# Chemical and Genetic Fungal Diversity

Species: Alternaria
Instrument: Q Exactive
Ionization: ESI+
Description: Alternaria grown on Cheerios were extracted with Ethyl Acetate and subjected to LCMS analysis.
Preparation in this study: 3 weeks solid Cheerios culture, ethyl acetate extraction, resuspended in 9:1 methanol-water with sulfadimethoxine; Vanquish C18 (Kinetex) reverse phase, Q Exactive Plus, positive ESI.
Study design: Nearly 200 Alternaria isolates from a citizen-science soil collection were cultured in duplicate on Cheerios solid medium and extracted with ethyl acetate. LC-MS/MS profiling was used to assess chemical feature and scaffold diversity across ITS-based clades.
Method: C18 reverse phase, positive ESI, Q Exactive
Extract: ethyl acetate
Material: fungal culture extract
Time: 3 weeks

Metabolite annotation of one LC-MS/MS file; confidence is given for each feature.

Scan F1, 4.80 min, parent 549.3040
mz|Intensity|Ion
67.0542|23|C5H7+
85.0646|66|C5H9O+
95.0489|30|C6H7O+
113.0594|69|C6H9O2+
187.1477|34|C14H19+
267.1739|31|C19H23O+
295.1686|24|C20H23O2+
295.2049|52|C21H27O+
297.2204|88|C21H29O+
391.2620|23|C27H35O2+
409.2724|56|C27H37O3+
473.2521|39|C27H37O7+ (C3H8O2 lost)
531.2958|100|C30H43O8+ (H2O lost)
549.3101|32|precursor
Annotation?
Formula only (level 4): ion C30H45O9+; adduct uncertain.

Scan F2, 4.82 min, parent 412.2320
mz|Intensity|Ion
95.0853|44|C7H11+
145.1009|80|C11H13+
159.1166|40|C12H15+
173.1321|74|C13H17+
217.1581|44|C15H21O+
219.1374|41|C14H19O2+
245.1530|62|C16H21O2+
295.1685|45|C20H23O2+
313.1790|73|C20H25O3+ (CH9NO4 lost)
323.1630|51|C21H23O3+ (H11NO4 lost)
331.1891|45|C20H27O4+ (CH7NO3 lost)
341.1738|100|C21H25O4+ (H9NO3 lost)
359.1845|96|C21H27O5+ (2 H2O + NH3 lost)
371.2189|66|
Which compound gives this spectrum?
Composition C21H34NO7+; not identified further. Estimated probability 1.00.

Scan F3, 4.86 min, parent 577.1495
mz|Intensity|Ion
105.0697|19|C8H9+
133.1009|22|C10H13+
147.1165|33|C11H15+
169.9766|22|
174.0547|17|C10H8NO2+
189.1270|44|C13H17O+
217.1219|31|C14H17O2+
226.0494|17|C13H8NO3+
233.1167|100|C14H17O3+
320.1273|41|C20H18NO3+
371.0185|25|C9H11N2O14+
517.0917|33|C19H21N2O15+ (C3H8O lost)
559.1381|76|C22H27N2O15+ (H2O lost)
577.1495|92|precursor
What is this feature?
The ion is best explained as C22H29N2O16+.

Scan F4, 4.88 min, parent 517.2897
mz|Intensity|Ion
124.0754|8|C7H10NO+
138.0911|8|C8H12NO+
217.1218|7|C14H17O2+
233.1173|8|C14H17O3+
237.1593|13|C13H21N2O2+
241.1541|8|C12H21N2O3+
265.1542|14|C14H21N2O3+
283.1646|15|C14H23N2O4+
298.1430|11|C18H20NO3+
312.1595|7|C19H22NO3+
340.1897|12|C21H26NO3+
354.2054|9|C22H28NO3+
499.2795|21|C28H39N2O6+ (H2O lost)
517.2897|100|precursor
Identity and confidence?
Ion C28H41N2O7+, likely [M+H]+ of C28H40N2O7; structure open. Estimated probability 0.79.

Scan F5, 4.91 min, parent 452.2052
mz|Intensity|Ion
91.0540|11|C7H7+
105.0698|11|C8H9+
133.1009|19|C10H13+
147.1165|10|C11H15+
212.0702|30|C13H10NO2+
240.0650|40|C14H10NO3+
258.0756|45|C14H12NO4+
286.0704|12|C15H12NO5+
395.0726|11|
406.2007|12|C25H28NO4+ (CH2O2 lost)
412.1718|11|
434.1951|80|C26H28NO5+ (H2O lost)
435.1975|14|
452.2045|100|precursor
What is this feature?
Composition C26H30NO6+; not identified further. Estimated probability 0.91.

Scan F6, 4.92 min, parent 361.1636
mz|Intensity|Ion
79.0541|11|C6H7+
81.0697|6|C6H9+
107.0853|14|C8H11+
133.1009|12|C10H13+
153.0179|18|C7H5O4+
155.0334|14|C7H7O4+
181.0490|33|C9H9O4+
207.0647|14|C11H11O4+
220.0726|5|
221.0801|6|C12H13O4+
246.0880|13|C14H14O4+•
301.1425|100|C18H21O4+ (C2H4O2 lost)
302.1458|10|
361.1630|15|precursor
What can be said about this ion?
Composition C20H25O6+; not identified further. Estimated probability 0.99.

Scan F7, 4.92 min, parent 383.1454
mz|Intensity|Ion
111.0438|3|C6H7O2+
147.1165|2|C11H15+
168.1018|1|
198.1121|1|
216.0388|5|C10H9NaO4+•
277.1793|4|
278.1829|1|
323.1245|32|C18H20NaO4+ (C2H4O2 lost)
324.1279|3|
341.1350|1|
383.1454|100|precursor
Identity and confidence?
Ion C20H24NaO6+, likely [M+Na]+ of C20H24O6; structure open. Estimated probability 0.98.

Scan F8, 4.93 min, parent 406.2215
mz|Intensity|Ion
79.0541|5|C6H7+
81.0697|4|
107.0854|9|C8H11+
133.1010|7|C10H13+
153.0179|10|C7H5O4+
155.0336|9|C7H7O4+
181.0492|18|C9H9O4+
207.0650|7|C11H11O4+
221.0805|4|
246.0880|7|
301.1428|100|C18H21O4+
302.1459|11|
361.1638|56|C20H25O6+ (C2H7N lost)
362.1671|8|
What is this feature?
Ion formula probably C22H32NO6+. Estimated probability 0.79.

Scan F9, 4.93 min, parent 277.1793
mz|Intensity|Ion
81.0697|3|
83.0490|5|C5H7O+
95.0490|3|
105.0697|5|C8H9+
107.0854|2|
111.0438|100|C6H7O2+
112.0471|3|
113.0594|2|
133.1009|2|
147.1165|15|C11H15+
165.0907|3|
165.1270|2|
259.1686|2|
277.1792|31|precursor
What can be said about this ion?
Composition C17H25O3+; not identified further. Estimated probability 0.99.

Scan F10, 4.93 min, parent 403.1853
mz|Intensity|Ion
70.0287|4|C3H4NO+
87.0552|20|C3H7N2O+
135.1166|6|C10H15+
141.0657|5|C6H9N2O2+
149.1323|7|C11H17+
168.0289|4|C7H6NO4+
185.0555|12|C7H9N2O4+
288.1589|21|C17H22NO3+
300.1587|11|C18H22NO3+
344.1476|8|C19H22NO5+ (C2H5NO lost)
359.1959|5|C20H27N2O4+ (CO2 lost)
375.1906|29|C20H27N2O5+ (CO lost)
386.1573|5|
403.1844|100|precursor
Identity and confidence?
Ion C21H27N2O6+, likely [M+H]+ of C21H26N2O6; structure open. Estimated probability 0.86.

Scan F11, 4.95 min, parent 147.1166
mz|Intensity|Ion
55.0544|2|
67.0543|8|C5H7+ (C6H8 lost)
69.0698|2|
79.0541|3|C6H7+ (C5H8 lost)
81.0697|7|C6H9+ (C5H6 lost)
91.0541|22|C7H7+ (C4H8 lost)
93.0697|4|C7H9+ (C4H6 lost)
105.0697|72|C8H9+ (C3H6 lost)
106.0730|4|
118.0649|3|
119.0488|2|
119.0853|30|C9H11+ (C2H4 lost)
120.0887|2|
147.1165|100|precursor
What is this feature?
Composition C11H15+; not identified further. Estimated probability 1.00.

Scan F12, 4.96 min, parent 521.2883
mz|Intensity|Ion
81.0697|6|C6H9+
95.0490|19|C6H7O+
105.0697|24|C8H9+
147.1165|53|C11H15+
165.1271|6|C11H17O+
175.1114|32|C12H15O+
287.1637|23|C18H23O3+
313.1428|50|C19H21O4+
329.1740|100|C20H25O4+
330.1772|11|
355.1531|24|C21H23O5+
480.2350|8|
503.2784|11|C32H39O5+ (H2O lost)
521.2898|21|precursor
What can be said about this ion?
Ion formula probably C32H41O6+. Estimated probability 0.79.
